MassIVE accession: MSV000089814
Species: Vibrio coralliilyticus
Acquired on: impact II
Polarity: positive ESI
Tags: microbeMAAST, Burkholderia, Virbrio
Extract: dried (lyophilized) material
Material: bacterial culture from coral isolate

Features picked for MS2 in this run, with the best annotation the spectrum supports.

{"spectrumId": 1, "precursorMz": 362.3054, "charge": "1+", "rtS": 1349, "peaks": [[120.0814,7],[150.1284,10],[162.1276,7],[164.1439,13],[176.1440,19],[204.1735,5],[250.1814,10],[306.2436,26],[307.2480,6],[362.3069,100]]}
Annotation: The ion is C23H40NO2+.
Fragment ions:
  362.3069 = C23H40NO2+ (precursor)
  306.2436 = C19H32NO2+ (loss of C4H8)
  250.1814 = C15H24NO2+
  204.1735 = C14H22N+
  176.1440 = C12H18N+
  164.1439 = C11H18N+
  162.1276 = C11H16N+
  150.1284 = C10H16N+
  120.0814 = C8H10N+

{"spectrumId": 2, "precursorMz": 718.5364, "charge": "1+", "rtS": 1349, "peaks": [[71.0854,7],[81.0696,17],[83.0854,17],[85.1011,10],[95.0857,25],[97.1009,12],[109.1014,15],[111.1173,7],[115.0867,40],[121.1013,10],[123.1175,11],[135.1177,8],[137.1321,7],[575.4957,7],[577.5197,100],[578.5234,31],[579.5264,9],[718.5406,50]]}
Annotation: Fragments are those of a phosphatidylethanolamine. Mass fits PE 34:1, C39H76NO8P, as [M+H]+. Only the total of carbons and double bonds is known.
Fragment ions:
  718.5406 = C39H77NO8P+ (precursor)
  577.5197 = C37H69O4+
  137.1321 = C10H17+
  135.1177 = C10H15+
  123.1175 = C9H15+
  121.1013 = C9H13+
  111.1173 = C8H15+
  109.1014 = C8H13+
  97.1009 = C7H13+
  95.0857 = C7H11+
  85.1011 = C6H13+
  83.0854 = C6H11+
  81.0696 = C6H9+
  71.0854 = C5H11+

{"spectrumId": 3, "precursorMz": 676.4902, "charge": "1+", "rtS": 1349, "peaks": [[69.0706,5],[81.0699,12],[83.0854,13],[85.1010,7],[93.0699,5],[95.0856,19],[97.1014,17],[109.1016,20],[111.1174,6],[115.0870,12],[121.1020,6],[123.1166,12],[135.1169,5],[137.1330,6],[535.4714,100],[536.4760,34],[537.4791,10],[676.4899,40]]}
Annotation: Fragments are those of a phosphatidylethanolamine. Mass fits PE 31:1, C36H70NO8P, as [M+H]+.
Fragment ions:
  676.4899 = C36H71NO8P+ (precursor)
  535.4714 = C34H63O4+
  137.1330 = C10H17+
  135.1169 = C10H15+
  123.1166 = C9H15+
  121.1020 = C9H13+
  111.1174 = C8H15+
  109.1016 = C8H13+
  97.1014 = C7H13+
  95.0856 = C7H11+
  93.0699 = C7H9+
  85.1010 = C6H13+
  83.0854 = C6H11+
  81.0699 = C6H9+
  69.0706 = C5H9+
